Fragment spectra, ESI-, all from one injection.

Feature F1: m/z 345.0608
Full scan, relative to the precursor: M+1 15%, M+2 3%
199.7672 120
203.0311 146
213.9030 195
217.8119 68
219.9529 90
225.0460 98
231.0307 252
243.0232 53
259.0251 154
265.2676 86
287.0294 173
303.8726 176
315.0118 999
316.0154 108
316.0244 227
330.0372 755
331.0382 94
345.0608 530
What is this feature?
Ion C17H13O8-, likely [M-H]- of C17H14O8; structure open. Class: Flavonoids. RT 5.6 min. CE 10.
Annotated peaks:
- 259.0251 C13H7O6- (loss of C4H6O2)
- 330.0372 C16H10O8-•
- 345.0608 C17H13O8- (precursor)

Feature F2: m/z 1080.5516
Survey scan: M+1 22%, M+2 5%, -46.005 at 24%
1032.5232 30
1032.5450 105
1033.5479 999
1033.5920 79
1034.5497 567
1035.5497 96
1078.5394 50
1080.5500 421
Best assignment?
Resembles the [M+HCOO]- spectrum of Tomatine (CC1CCC2(NC1)OC1CC3C4CCC5CC(OC6OC(CO)C(OC7OC(CO)C(O)C(OC8OCC(O)C(O)C8O)C7OC7OC(CO)C(O)C(O)C7O)C(O)C6O)CCC5(C)C4CCC3(C)C1C2C, m/z 1078.5440); the precursor differs by +H2. (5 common, 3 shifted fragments) That gives C50H85NO21 ([M+HCOO]-). The scaffold is a hypothesis. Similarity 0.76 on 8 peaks. RT 5.0 min. CE 10.
Annotated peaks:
- 1034.5497 C50H84NO21- (loss of CH2O2)
- 1080.5500 C51H86NO23- (precursor)

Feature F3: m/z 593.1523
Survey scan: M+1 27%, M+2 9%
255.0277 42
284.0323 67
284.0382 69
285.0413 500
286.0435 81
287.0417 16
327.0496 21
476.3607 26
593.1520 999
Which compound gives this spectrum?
Composition C27H29O15-; not identified further. RT 4.5 min. CE 10.
Annotated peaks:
- 284.0323 C15H8O6-•
- 285.0413 C15H9O6-
- 327.0496 C17H11O7-
- 593.1520 C27H29O15- (precursor)
Candidates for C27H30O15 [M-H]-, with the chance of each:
- 0.07 CC1OC(OC2C(Oc3c(-c4ccc(O)c(O)c4)oc4cccc(O)c4c3=O)OC(CO)C(O)C2O)C(O)C(O)C1O
- 0.06 kaempferol-3-O-rutinoside, CC1OC(OCC2OC(Oc3c(-c4ccc(O)cc4)oc4cc(O)cc(O)c4c3=O)C(O)C(O)C2O)C(O)C(O)C1O
- 0.87 other

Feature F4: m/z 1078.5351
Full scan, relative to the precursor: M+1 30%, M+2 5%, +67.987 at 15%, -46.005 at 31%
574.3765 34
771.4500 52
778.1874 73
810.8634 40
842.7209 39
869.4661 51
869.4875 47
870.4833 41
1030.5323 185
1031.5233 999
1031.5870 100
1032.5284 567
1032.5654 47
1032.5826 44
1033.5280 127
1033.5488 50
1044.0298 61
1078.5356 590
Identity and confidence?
Composition C51H84NO23-; not identified further. Class: Steroids and steroid derivatives. RT 4.9 min. CE 10.
Annotated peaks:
- 771.4500 C40H67O14-
- 1031.5233 C50H81NO21-•
- 1032.5284 C50H82NO21- (loss of CH2O2)
- 1078.5356 C51H84NO23- (precursor)

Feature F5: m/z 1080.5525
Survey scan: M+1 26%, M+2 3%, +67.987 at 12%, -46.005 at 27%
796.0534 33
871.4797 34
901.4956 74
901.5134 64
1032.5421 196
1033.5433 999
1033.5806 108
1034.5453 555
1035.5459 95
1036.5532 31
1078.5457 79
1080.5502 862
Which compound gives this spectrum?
Level 4: C51H86NO23-. RT 4.9 min. CE 10.
Annotated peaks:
- 1033.5433 C50H83NO21-•
- 1034.5453 C50H84NO21- (loss of CH2O2)
- 1080.5502 C51H86NO23- (precursor)

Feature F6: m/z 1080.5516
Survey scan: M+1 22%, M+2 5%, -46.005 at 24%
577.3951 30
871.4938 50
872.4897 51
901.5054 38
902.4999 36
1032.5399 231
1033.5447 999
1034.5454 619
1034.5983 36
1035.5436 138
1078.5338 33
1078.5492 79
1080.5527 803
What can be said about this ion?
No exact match. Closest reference: Tomatine, CC1CCC2(NC1)OC1CC3C4CCC5CC(OC6OC(CO)C(OC7OC(CO)C(O)C(OC8OCC(O)C(O)C8O)C7OC7OC(CO)C(O)C(O)C7O)C(O)C6O)CCC5(C)C4CCC3(C)C1C2C ([M+HCOO]- 1078.5440), shifted by +2.0157 (+H2). (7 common, 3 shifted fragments) Formula C50H85NO21, [M+HCOO]-. The link is tentative. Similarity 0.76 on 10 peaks. RT 5.0 min. CE 10.
Annotated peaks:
- 1032.5399 C50H82NO21- (loss of CH4O2)
- 1033.5447 C50H83NO21-•
- 1034.5454 C50H84NO21- (loss of CH2O2)
- 1080.5527 C51H86NO23- (precursor)

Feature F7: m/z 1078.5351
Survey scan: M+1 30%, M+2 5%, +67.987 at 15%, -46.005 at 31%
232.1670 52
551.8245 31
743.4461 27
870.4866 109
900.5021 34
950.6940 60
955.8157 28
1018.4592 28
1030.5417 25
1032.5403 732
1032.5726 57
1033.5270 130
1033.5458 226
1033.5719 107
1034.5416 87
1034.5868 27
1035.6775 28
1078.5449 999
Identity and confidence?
Composition C51H84NO23-; not identified further. RT 4.9 min. CE 10.
Annotated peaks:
- 1032.5403 C50H82NO21- (loss of CH2O2)
- 1078.5449 C51H84NO23- (precursor)

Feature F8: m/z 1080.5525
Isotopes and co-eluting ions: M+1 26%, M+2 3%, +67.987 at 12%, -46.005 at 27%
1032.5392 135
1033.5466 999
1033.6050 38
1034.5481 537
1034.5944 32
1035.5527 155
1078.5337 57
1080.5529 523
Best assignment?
Level 3: related to the [M+HCOO]- ion of Tomatine, CC1CCC2(NC1)OC1CC3C4CCC5CC(OC6OC(CO)C(OC7OC(CO)C(O)C(OC8OCC(O)C(O)C8O)C7OC7OC(CO)C(O)C(O)C7O)C(O)C6O)CCC5(C)C4CCC3(C)C1C2C, with +H2 (+2.0157 Da). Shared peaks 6, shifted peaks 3. Ion C51H86NO23-, neutral C50H85NO21. The scaffold is a hypothesis. RT 5.0 min. CE 10.
Annotated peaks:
- 1032.5392 C50H82NO21- (loss of CH4O2)
- 1034.5481 C50H84NO21- (loss of CH2O2)
- 1080.5529 C51H86NO23- (precursor)

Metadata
Mass spectrometer: Waters SYNAPT G2-S
